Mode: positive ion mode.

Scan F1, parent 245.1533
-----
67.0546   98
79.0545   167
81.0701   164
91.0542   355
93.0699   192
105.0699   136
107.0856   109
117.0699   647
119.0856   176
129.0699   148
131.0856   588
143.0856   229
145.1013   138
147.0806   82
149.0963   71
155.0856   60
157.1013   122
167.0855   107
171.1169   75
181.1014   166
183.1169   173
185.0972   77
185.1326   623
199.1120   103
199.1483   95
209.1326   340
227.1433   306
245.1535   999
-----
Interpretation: Composition C16H21O2+; not identified further. (p = 1.00). Observed at 3.3 min.
Annotated peaks: 245.1535: precursor; 227.1433: C16H19O+ (loss of H2O); 209.1326: C16H17+ (loss of 2 H2O); 199.1483: C15H19+ (loss of CH2O2); 199.1120: C14H15O+ (loss of C2H6O); 185.1326: C14H17+ (loss of C2H4O2); 183.1169: C14H15+ (loss of C2H6O2); 181.1014: C14H13+ (loss of C2H8O2); 171.1169: C13H15+ (loss of C3H6O2); 167.0855: C13H11+ (loss of C3H10O2); 157.1013: C12H13+ (loss of C4H8O2); 155.0856: C12H11+ (loss of C4H10O2); 149.0963: C10H13O+ (loss of C6H8O); 147.0806: C10H11O+ (loss of C6H10O); 145.1013: C11H13+; 143.0856: C11H11+; 131.0856: C10H11+; 129.0699: C10H9+; 119.0856: C9H11+; 117.0699: C9H9+; 107.0856: C8H11+; 105.0699: C8H9+; 93.0699: C7H9+; 91.0542: C7H7+; 81.0701: C6H9+; 79.0545: C6H7+; 67.0546: C5H7+

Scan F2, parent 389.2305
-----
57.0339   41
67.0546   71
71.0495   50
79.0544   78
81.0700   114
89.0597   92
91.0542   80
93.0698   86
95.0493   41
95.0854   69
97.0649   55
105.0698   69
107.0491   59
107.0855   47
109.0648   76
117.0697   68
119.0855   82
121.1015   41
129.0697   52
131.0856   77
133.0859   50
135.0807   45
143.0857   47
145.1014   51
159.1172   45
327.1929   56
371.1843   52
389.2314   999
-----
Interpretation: Ion formula probably C23H33O5+. (p = 0.53). Observed at 3.4 min.
Annotated peaks: 389.2314: precursor; 159.1172: C12H15+; 145.1014: C11H13+; 143.0857: C11H11+; 135.0807: C9H11O+; 131.0856: C10H11+; 129.0697: C10H9+; 121.1015: C9H13+; 119.0855: C9H11+; 117.0697: C9H9+; 109.0648: C7H9O+; 107.0855: C8H11+; 107.0491: C7H7O+; 105.0698: C8H9+; 97.0649: C6H9O+; 95.0854: C7H11+; 95.0493: C6H7O+; 93.0698: C7H9+; 91.0542: C7H7+; 81.0700: C6H9+; 79.0544: C6H7+; 71.0495: C4H7O+; 67.0546: C5H7+; 57.0339: C3H5O+

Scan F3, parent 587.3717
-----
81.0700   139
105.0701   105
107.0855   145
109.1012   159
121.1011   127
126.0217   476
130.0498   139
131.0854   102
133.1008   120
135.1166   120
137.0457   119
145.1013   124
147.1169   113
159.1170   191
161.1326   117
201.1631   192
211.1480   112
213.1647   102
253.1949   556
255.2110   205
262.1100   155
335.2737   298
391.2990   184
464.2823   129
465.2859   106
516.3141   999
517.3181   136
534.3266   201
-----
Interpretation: Ion C30H55N2O7S+, likely [M+NH4]+ of C30H51NO7S; structure open. (p = 0.92). Observed at 3.4 min.
Annotated peaks: 534.3266: C30H48NO5S+ (loss of 2 H2O + NH3); 516.3141: C30H46NO4S+ (loss of H9NO3); 335.2737: C17H39N2O2S+; 262.1100: C11H20NO4S+; 255.2110: C19H27+; 253.1949: C19H25+; 213.1647: C16H21+; 211.1480: C16H19+; 201.1631: C15H21+; 161.1326: C12H17+; 159.1170: C12H15+; 147.1169: C11H15+; 145.1013: C11H13+; 135.1166: C10H15+; 133.1008: C10H13+; 131.0854: C10H11+; 130.0498: C5H8NO3+; 126.0217: C2H8NO3S+; 121.1011: C9H13+; 109.1012: C8H13+; 107.0855: C8H11+; 105.0701: C8H9+; 81.0700: C6H9+

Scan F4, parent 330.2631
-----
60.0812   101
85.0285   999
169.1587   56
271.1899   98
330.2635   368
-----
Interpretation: Lipid: CAR 11:0 (C18H35NO4, [M+H]+). The spectrum gives chain length, not branching or attachment site. Observed at 3.4 min.
Annotated peaks: 330.2635: precursor; 271.1899: C15H27O4+ (loss of C3H9N); 169.1587: C11H21O+; 85.0285: C4H5O2+; 60.0812: C3H10N+

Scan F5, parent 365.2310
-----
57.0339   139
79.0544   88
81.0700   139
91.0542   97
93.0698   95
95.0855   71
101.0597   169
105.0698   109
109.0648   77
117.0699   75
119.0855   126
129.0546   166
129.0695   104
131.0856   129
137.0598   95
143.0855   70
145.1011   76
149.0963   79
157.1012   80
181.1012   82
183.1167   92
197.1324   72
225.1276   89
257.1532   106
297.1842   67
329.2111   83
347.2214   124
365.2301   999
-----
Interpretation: Composition C21H33O5+; not identified further. (p = 0.99). Observed at 3.4 min.
Annotated peaks: 365.2301: precursor; 347.2214: C21H31O4+ (loss of H2O); 329.2111: C21H29O3+ (loss of 2 H2O); 297.1842: C20H25O2+ (loss of CH8O3); 197.1324: C15H17+; 183.1167: C14H15+; 181.1012: C14H13+; 157.1012: C12H13+; 149.0963: C10H13O+; 145.1011: C11H13+; 143.0855: C11H11+; 137.0598: C8H9O2+; 131.0856: C10H11+; 129.0695: C10H9+; 129.0546: C6H9O3+; 119.0855: C9H11+; 117.0699: C9H9+; 109.0648: C7H9O+; 105.0698: C8H9+; 101.0597: C5H9O2+; 95.0855: C7H11+; 93.0698: C7H9+; 91.0542: C7H7+; 81.0700: C6H9+; 79.0544: C6H7+; 57.0339: C3H5O+

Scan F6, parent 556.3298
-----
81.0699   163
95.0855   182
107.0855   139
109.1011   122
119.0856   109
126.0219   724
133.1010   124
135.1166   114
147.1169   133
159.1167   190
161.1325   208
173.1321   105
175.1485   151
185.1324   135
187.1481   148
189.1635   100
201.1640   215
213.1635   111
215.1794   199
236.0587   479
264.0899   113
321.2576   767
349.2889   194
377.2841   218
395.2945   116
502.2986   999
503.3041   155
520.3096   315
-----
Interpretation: Composition C29H50NO7S+; not identified further. Class: Steroids and steroid derivatives. (p = 0.99). Observed at 3.4 min.
Annotated peaks: 520.3096: C29H46NO5S+ (loss of 2 H2O); 502.2986: C29H44NO4S+ (loss of 3 H2O); 395.2945: C27H39O2+; 377.2841: C27H37O+; 349.2889: C26H37+; 264.0899: C10H18NO5S+; 236.0587: C8H14NO5S+; 215.1794: C16H23+; 213.1635: C16H21+; 201.1640: C15H21+; 189.1635: C14H21+; 187.1481: C14H19+; 185.1324: C14H17+; 175.1485: C13H19+; 173.1321: C13H17+; 161.1325: C12H17+; 159.1167: C12H15+; 147.1169: C11H15+; 135.1166: C10H15+; 133.1010: C10H13+; 126.0219: C2H8NO3S+; 119.0856: C9H11+; 109.1011: C8H13+; 107.0855: C8H11+; 95.0855: C7H11+; 81.0699: C6H9+

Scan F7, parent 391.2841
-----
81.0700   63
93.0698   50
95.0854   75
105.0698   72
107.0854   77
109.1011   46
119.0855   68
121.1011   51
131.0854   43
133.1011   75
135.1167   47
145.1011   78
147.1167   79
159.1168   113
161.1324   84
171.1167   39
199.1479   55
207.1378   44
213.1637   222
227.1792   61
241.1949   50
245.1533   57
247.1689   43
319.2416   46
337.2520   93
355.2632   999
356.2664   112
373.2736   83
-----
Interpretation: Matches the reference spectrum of cholic acid. Formula C24H40O5, ion [M+H-H2O]+, structure CC(CCC(=O)O)C1CCC2C3C(O)CC4CC(O)CCC4(C)C3CC(O)C12C. Could also be CC(CCC(=O)O)C1CCC2(O)C3C(O)CC4CC(O)CCC4(C)C3CCC12C. Compound class: Lipids and lipid-like molecules / Steroids and steroid derivatives. Observed at 3.4 min.
Annotated peaks: 355.2632: C24H35O2+ (loss of 2 H2O); 337.2520: C24H33O+ (loss of 3 H2O); 319.2416: C24H31+ (loss of H8O4); 247.1689: C16H23O2+; 245.1533: C16H21O2+; 241.1949: C18H25+; 227.1792: C17H23+; 213.1637: C16H21+; 207.1378: C13H19O2+; 199.1479: C15H19+; 171.1167: C13H15+; 161.1324: C12H17+; 159.1168: C12H15+; 147.1167: C11H15+; 145.1011: C11H13+; 135.1167: C10H15+; 133.1011: C10H13+; 131.0854: C10H11+; 121.1011: C9H13+; 119.0855: C9H11+; 109.1011: C8H13+; 107.0854: C8H11+; 105.0698: C8H9+; 95.0854: C7H11+

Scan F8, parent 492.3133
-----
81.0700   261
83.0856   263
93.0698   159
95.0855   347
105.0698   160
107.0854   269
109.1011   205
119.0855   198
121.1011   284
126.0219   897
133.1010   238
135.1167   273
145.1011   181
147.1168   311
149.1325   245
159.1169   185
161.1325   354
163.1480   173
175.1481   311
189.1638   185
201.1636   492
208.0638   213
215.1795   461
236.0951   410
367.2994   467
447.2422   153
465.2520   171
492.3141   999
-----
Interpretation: Formula only (level 4): ion C28H46NO4S+; adduct uncertain. Observed at 3.4 min.
Annotated peaks: 492.3141: precursor; 367.2994: C26H39O+; 236.0951: C9H18NO4S+; 215.1795: C16H23+; 208.0638: C7H14NO4S+; 201.1636: C15H21+; 189.1638: C14H21+; 175.1481: C13H19+; 163.1480: C12H19+; 161.1325: C12H17+; 159.1169: C12H15+; 149.1325: C11H17+; 147.1168: C11H15+; 145.1011: C11H13+; 135.1167: C10H15+; 133.1010: C10H13+; 126.0219: C2H8NO3S+; 121.1011: C9H13+; 119.0855: C9H11+; 109.1011: C8H13+; 107.0854: C8H11+; 105.0698: C8H9+; 95.0855: C7H11+; 93.0698: C7H9+; 83.0856: C6H11+; 81.0700: C6H9+

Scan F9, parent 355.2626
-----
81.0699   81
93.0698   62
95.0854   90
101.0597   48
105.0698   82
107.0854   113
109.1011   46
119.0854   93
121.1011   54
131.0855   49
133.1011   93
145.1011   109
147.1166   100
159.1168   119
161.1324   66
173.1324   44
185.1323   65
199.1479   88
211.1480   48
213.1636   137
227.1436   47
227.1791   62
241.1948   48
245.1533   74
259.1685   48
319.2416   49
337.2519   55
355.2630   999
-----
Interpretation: Composition C24H35O2+; not identified further. Class: Steroids and steroid derivatives. (p = 1.00). Observed at 3.4 min.
Annotated peaks: 355.2630: precursor; 337.2519: C24H33O+ (loss of H2O); 319.2416: C24H31+ (loss of 2 H2O); 259.1685: C17H23O2+ (loss of C7H12); 245.1533: C16H21O2+; 241.1948: C18H25+; 227.1791: C17H23+; 227.1436: C16H19O+; 213.1636: C16H21+; 211.1480: C16H19+; 199.1479: C15H19+; 185.1323: C14H17+; 173.1324: C13H17+; 161.1324: C12H17+; 159.1168: C12H15+; 147.1166: C11H15+; 145.1011: C11H13+; 133.1011: C10H13+; 131.0855: C10H11+; 121.1011: C9H13+; 119.0854: C9H11+; 109.1011: C8H13+; 107.0854: C8H11+; 105.0698: C8H9+; 101.0597: C5H9O2+; 95.0854: C7H11+; 93.0698: C7H9+; 81.0699: C6H9+

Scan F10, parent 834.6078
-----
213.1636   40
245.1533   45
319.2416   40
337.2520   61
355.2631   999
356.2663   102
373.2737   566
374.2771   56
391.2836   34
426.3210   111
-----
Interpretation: Composition C48H84NO10+; not identified further. (p = 0.95). Observed at 3.4 min.
Annotated peaks: 426.3210: C24H44NO5+; 373.2737: C24H37O3+; 355.2631: C24H35O2+; 337.2520: C24H33O+; 319.2416: C24H31+; 245.1533: C16H21O2+

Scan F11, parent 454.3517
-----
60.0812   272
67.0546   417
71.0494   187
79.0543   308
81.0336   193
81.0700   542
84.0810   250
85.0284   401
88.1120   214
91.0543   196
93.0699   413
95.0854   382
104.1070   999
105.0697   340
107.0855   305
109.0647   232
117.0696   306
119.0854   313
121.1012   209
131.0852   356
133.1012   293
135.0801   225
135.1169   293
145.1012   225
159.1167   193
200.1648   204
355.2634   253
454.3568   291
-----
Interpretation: Fragments are those of a acylcarnitine. Mass fits CAR 19:2;O, C26H47NO5, as [M+H]+. Observed at 3.4 min.
Annotated peaks: 454.3568: precursor; 355.2634: C24H35O2+ (loss of C2H13NO3); 200.1648: C11H22NO2+; 159.1167: C12H15+; 145.1012: C11H13+; 135.1169: C10H15+; 135.0801: C9H11O+; 133.1012: C10H13+; 131.0852: C10H11+; 121.1012: C9H13+; 119.0854: C9H11+; 117.0696: C9H9+; 109.0647: C7H9O+; 107.0855: C8H11+; 105.0697: C8H9+; 104.1070: C5H14NO+; 95.0854: C7H11+; 93.0699: C7H9+; 91.0543: C7H7+; 88.1120: C5H14N+; 85.0284: C4H5O2+; 84.0810: C5H10N+; 81.0700: C6H9+; 81.0336: C5H5O+; 79.0543: C6H7+; 71.0494: C4H7O+; 67.0546: C5H7+; 60.0812: C3H10N+

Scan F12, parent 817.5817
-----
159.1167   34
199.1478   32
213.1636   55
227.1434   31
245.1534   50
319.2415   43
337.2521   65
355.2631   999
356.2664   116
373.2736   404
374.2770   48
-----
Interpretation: Composition C48H81O10+; not identified further. Class: Steroids and steroid derivatives. (p = 1.00). Observed at 3.4 min.
Annotated peaks: 373.2736: C24H37O3+; 355.2631: C24H35O2+; 337.2521: C24H33O+; 319.2415: C24H31+; 245.1534: C16H21O2+; 213.1636: C16H21+
Ranked candidates for C24H40O5 [2M+H]+: Muricholic acid, CC(CCC(=O)O)C1CCC2C3C(O)C(O)C4CC(O)CCC4(C)C3CCC12C, p=0.30; none of these, p=0.70

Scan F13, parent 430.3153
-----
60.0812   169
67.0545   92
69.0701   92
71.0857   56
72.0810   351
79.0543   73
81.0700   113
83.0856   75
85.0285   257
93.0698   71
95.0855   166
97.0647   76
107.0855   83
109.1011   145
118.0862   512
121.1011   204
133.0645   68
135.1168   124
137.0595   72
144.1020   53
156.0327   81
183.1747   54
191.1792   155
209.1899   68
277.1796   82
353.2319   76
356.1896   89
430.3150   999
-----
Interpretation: Lipid: CAR 16:1;O2 (C23H43NO6, [M+H]+). Observed at 3.5 min.
Annotated peaks: 430.3150: precursor; 353.2319: C20H33O5+ (loss of C3H11NO); 209.1899: C14H25O+; 191.1792: C14H23+; 183.1747: C12H23O+; 144.1020: C7H14NO2+; 137.0595: C8H9O2+; 135.1168: C10H15+; 133.0645: C9H9O+; 121.1011: C9H13+; 118.0862: C5H12NO2+; 109.1011: C8H13+; 107.0855: C8H11+; 97.0647: C6H9O+; 95.0855: C7H11+; 93.0698: C7H9+; 85.0285: C4H5O2+; 83.0856: C6H11+; 81.0700: C6H9+; 79.0543: C6H7+; 72.0810: C4H10N+; 71.0857: C5H11+; 69.0701: C5H9+; 67.0545: C5H7+; 60.0812: C3H10N+

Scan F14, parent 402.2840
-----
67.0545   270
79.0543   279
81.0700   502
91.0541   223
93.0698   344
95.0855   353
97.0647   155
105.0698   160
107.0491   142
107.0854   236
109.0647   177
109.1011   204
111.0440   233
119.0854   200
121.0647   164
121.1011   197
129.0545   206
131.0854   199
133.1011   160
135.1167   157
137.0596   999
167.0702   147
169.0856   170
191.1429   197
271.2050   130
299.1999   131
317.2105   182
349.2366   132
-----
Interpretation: Ion C21H40NO6+, likely [M+NH4]+ of C21H36O6; structure open. Class: Fatty Acyls. (p = 0.96). Observed at 3.5 min.
Annotated peaks: 349.2366: C21H33O4+ (loss of 2 H2O + NH3); 317.2105: C20H29O3+ (loss of CH11NO3); 299.1999: C20H27O2+; 271.2050: C19H27O+; 191.1429: C13H19O+; 169.0856: C9H13O3+; 167.0702: C9H11O3+; 137.0596: C8H9O2+; 135.1167: C10H15+; 133.1011: C10H13+; 131.0854: C10H11+; 129.0545: C6H9O3+; 121.1011: C9H13+; 121.0647: C8H9O+; 119.0854: C9H11+; 111.0440: C6H7O2+; 109.1011: C8H13+; 109.0647: C7H9O+; 107.0854: C8H11+; 107.0491: C7H7O+; 105.0698: C8H9+; 97.0647: C6H9O+; 95.0855: C7H11+; 93.0698: C7H9+; 91.0541: C7H7+; 81.0700: C6H9+; 79.0543: C6H7+; 67.0545: C5H7+

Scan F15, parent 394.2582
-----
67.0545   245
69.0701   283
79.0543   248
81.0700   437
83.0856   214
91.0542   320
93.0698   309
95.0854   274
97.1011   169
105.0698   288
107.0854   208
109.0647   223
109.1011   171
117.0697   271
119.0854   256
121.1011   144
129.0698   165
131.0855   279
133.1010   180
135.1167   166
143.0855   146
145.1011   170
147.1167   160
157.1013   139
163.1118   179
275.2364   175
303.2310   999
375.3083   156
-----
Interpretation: Ion C22H36NO5+, likely [M+NH4]+ of C22H32O5; structure open. (p = 0.89). Observed at 3.6 min.
Annotated peaks: 303.2310: C20H31O2+ (loss of C2H5NO3); 275.2364: C19H31O+; 163.1118: C11H15O+; 157.1013: C12H13+; 147.1167: C11H15+; 145.1011: C11H13+; 143.0855: C11H11+; 135.1167: C10H15+; 133.1010: C10H13+; 131.0855: C10H11+; 129.0698: C10H9+; 121.1011: C9H13+; 119.0854: C9H11+; 117.0697: C9H9+; 109.1011: C8H13+; 109.0647: C7H9O+; 107.0854: C8H11+; 105.0698: C8H9+; 97.1011: C7H13+; 95.0854: C7H11+; 93.0698: C7H9+; 91.0542: C7H7+; 83.0856: C6H11+; 81.0700: C6H9+; 79.0543: C6H7+; 69.0701: C5H9+; 67.0545: C5H7+

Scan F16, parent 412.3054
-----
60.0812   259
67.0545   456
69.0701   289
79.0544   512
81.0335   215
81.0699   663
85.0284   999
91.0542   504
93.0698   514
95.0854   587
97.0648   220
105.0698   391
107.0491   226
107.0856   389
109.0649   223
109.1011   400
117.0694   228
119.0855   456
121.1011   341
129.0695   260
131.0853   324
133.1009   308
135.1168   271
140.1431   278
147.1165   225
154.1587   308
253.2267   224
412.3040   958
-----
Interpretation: CAR 16:2;O, C23H41NO5, [M+H]+; acylcarnitine by its class-specific fragments. The places of the oxygens and of any double bond are not determined. Observed at 3.6 min.
Annotated peaks: 412.3040: precursor; 154.1587: C10H20N+; 147.1165: C11H15+; 140.1431: C9H18N+; 135.1168: C10H15+; 133.1009: C10H13+; 131.0853: C10H11+; 129.0695: C10H9+; 121.1011: C9H13+; 119.0855: C9H11+; 117.0694: C9H9+; 109.1011: C8H13+; 109.0649: C7H9O+; 107.0856: C8H11+; 107.0491: C7H7O+; 105.0698: C8H9+; 97.0648: C6H9O+; 95.0854: C7H11+; 93.0698: C7H9+; 91.0542: C7H7+; 85.0284: C4H5O2+; 81.0699: C6H9+; 81.0335: C5H5O+; 79.0544: C6H7+; 69.0701: C5H9+; 67.0545: C5H7+; 60.0812: C3H10N+

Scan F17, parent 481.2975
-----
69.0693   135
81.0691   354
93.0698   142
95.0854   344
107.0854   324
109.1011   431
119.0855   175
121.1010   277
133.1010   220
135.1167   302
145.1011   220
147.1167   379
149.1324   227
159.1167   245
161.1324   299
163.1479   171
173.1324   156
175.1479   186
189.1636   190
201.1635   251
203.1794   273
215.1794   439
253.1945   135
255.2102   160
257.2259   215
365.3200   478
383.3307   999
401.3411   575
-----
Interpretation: Composition C27H45O5S+; not identified further. Class: Steroids and steroid derivatives. (p = 0.95). Observed at 3.6 min.
Annotated peaks: 401.3411: C27H45O2+ (loss of SO3); 383.3307: C27H43O+ (loss of H2O4S); 257.2259: C19H29+; 255.2102: C19H27+; 253.1945: C19H25+; 215.1794: C16H23+; 203.1794: C15H23+; 201.1635: C15H21+; 189.1636: C14H21+; 175.1479: C13H19+; 173.1324: C13H17+; 163.1479: C12H19+; 161.1324: C12H17+; 159.1167: C12H15+; 149.1324: C11H17+; 147.1167: C11H15+; 145.1011: C11H13+; 135.1167: C10H15+; 133.1010: C10H13+; 121.1010: C9H13+; 119.0855: C9H11+; 109.1011: C8H13+; 107.0854: C8H11+; 95.0854: C7H11+; 93.0698: C7H9+; 81.0691: C6H9+; 69.0693: C5H9+

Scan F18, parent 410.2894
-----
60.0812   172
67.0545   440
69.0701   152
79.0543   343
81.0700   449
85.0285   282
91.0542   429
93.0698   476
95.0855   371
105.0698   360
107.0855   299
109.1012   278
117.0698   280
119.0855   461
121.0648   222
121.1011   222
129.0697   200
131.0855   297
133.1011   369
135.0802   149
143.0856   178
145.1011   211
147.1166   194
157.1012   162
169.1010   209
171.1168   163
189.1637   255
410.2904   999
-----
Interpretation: [M+H]+ of CAR 16:3;O, C23H39NO5 (rule-based lipid annotation). The places of the oxygens and of any double bond are not determined. Observed at 3.6 min.
Annotated peaks: 410.2904: precursor; 189.1637: C14H21+; 171.1168: C13H15+; 169.1010: C13H13+; 157.1012: C12H13+; 147.1166: C11H15+; 145.1011: C11H13+; 143.0856: C11H11+; 135.0802: C9H11O+; 133.1011: C10H13+; 131.0855: C10H11+; 129.0697: C10H9+; 121.1011: C9H13+; 121.0648: C8H9O+; 119.0855: C9H11+; 117.0698: C9H9+; 109.1012: C8H13+; 107.0855: C8H11+; 105.0698: C8H9+; 95.0855: C7H11+; 93.0698: C7H9+; 91.0542: C7H7+; 85.0285: C4H5O2+; 81.0700: C6H9+; 79.0543: C6H7+; 69.0701: C5H9+; 67.0545: C5H7+; 60.0812: C3H10N+

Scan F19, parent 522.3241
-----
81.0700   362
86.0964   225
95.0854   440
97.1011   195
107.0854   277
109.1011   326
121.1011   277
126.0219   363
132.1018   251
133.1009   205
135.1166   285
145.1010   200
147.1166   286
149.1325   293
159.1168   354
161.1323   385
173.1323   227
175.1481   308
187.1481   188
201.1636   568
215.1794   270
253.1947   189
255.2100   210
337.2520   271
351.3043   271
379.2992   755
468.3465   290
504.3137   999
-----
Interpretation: Ion formula probably C29H48NO5S+. (p = 0.76). Observed at 3.6 min.
Annotated peaks: 504.3137: C29H46NO4S+ (loss of H2O); 379.2992: C27H39O+; 351.3043: C26H39+; 337.2520: C24H33O+; 255.2100: C19H27+; 253.1947: C19H25+; 215.1794: C16H23+; 201.1636: C15H21+; 187.1481: C14H19+; 175.1481: C13H19+; 173.1323: C13H17+; 161.1323: C12H17+; 159.1168: C12H15+; 149.1325: C11H17+; 147.1166: C11H15+; 145.1010: C11H13+; 135.1166: C10H15+; 133.1009: C10H13+; 132.1018: C6H14NO2+; 126.0219: C2H8NO3S+; 121.1011: C9H13+; 109.1011: C8H13+; 107.0854: C8H11+; 97.1011: C7H13+; 95.0854: C7H11+; 86.0964: C5H12N+; 81.0700: C6H9+

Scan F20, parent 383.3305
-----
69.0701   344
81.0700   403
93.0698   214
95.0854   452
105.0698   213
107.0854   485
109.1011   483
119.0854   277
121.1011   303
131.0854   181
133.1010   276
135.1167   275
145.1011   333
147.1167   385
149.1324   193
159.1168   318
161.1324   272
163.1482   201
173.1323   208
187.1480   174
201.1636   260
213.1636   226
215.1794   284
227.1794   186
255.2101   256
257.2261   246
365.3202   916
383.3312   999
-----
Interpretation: Composition C27H43O+; not identified further. (p = 1.00) May be an in-source fragment of F17. Observed at 3.6 min.
Annotated peaks: 383.3312: precursor; 365.3202: C27H41+ (loss of H2O); 257.2261: C19H29+; 255.2101: C19H27+; 227.1794: C17H23+; 215.1794: C16H23+; 213.1636: C16H21+; 201.1636: C15H21+; 187.1480: C14H19+; 173.1323: C13H17+; 163.1482: C12H19+; 161.1324: C12H17+; 159.1168: C12H15+; 149.1324: C11H17+; 147.1167: C11H15+; 145.1011: C11H13+; 135.1167: C10H15+; 133.1010: C10H13+; 131.0854: C10H11+; 121.1011: C9H13+; 119.0854: C9H11+; 109.1011: C8H13+; 107.0854: C8H11+; 105.0698: C8H9+; 95.0854: C7H11+; 93.0698: C7H9+; 81.0700: C6H9+; 69.0701: C5H9+

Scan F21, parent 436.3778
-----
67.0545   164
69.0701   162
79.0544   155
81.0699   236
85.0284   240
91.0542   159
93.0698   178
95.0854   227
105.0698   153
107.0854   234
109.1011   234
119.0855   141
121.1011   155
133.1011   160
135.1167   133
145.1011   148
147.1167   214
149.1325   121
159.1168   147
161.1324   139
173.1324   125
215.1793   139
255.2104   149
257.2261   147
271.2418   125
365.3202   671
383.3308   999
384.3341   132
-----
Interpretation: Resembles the [M+NH4]+ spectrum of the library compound (CCC1C(O)C2C(CC(O)C3(C)C(C(C)CC(C)C(=O)O)CCC23)C2(C)CCC(O)CC12, m/z 468.3684); the precursor differs by -O2. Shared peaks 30, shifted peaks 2. Likely C27H46O3, observed as [M+NH4]+. The formula is firmer than the structure. Observed at 3.6 min.
Annotated peaks: 383.3308: C27H43O+ (loss of 2 H2O + NH3); 365.3202: C27H41+ (loss of H9NO3); 173.1324: C13H17+; 161.1324: C12H17+; 159.1168: C12H15+; 149.1325: C11H17+; 147.1167: C11H15+; 145.1011: C11H13+; 135.1167: C10H15+; 133.1011: C10H13+; 121.1011: C9H13+; 119.0855: C9H11+; 109.1011: C8H13+; 107.0854: C8H11+; 105.0698: C8H9+; 95.0854: C7H11+; 93.0698: C7H9+; 91.0542: C7H7+; 81.0699: C6H9+; 79.0544: C6H7+; 69.0701: C5H9+; 67.0545: C5H7+

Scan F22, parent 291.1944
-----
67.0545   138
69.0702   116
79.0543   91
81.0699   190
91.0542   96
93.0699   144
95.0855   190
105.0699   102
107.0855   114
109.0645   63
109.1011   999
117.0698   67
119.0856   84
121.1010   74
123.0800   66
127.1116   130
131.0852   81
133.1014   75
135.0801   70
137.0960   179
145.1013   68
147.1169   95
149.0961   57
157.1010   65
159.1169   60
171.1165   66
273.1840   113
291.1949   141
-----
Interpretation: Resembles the [M+H-H2O]+ spectrum of FA 18:3;O2 (m/z 293.2111); the precursor differs by -H2. (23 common, 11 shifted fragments) Ion formula C18H27O3+. The scaffold is a hypothesis. Observed at 3.6 min.
Annotated peaks: 291.1949: precursor; 273.1840: C18H25O2+ (loss of H2O); 159.1169: C12H15+; 157.1010: C12H13+; 149.0961: C10H13O+; 147.1169: C11H15+; 145.1013: C11H13+; 137.0960: C9H13O+; 135.0801: C9H11O+; 133.1014: C10H13+; 131.0852: C10H11+; 123.0800: C8H11O+; 121.1010: C9H13+; 119.0856: C9H11+; 117.0698: C9H9+; 109.1011: C8H13+; 109.0645: C7H9O+; 107.0855: C8H11+; 105.0699: C8H9+; 95.0855: C7H11+; 93.0699: C7H9+; 91.0542: C7H7+; 81.0699: C6H9+; 79.0543: C6H7+; 69.0702: C5H9+; 67.0545: C5H7+

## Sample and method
Source given for the study: environmental samples
Acquired on: Q Exactive
Preparation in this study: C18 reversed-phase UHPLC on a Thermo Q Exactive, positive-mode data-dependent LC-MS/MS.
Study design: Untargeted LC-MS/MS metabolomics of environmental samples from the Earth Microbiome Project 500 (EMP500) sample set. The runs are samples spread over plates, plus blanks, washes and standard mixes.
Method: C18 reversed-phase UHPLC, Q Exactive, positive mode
Study: EMP 500 Metabolomics
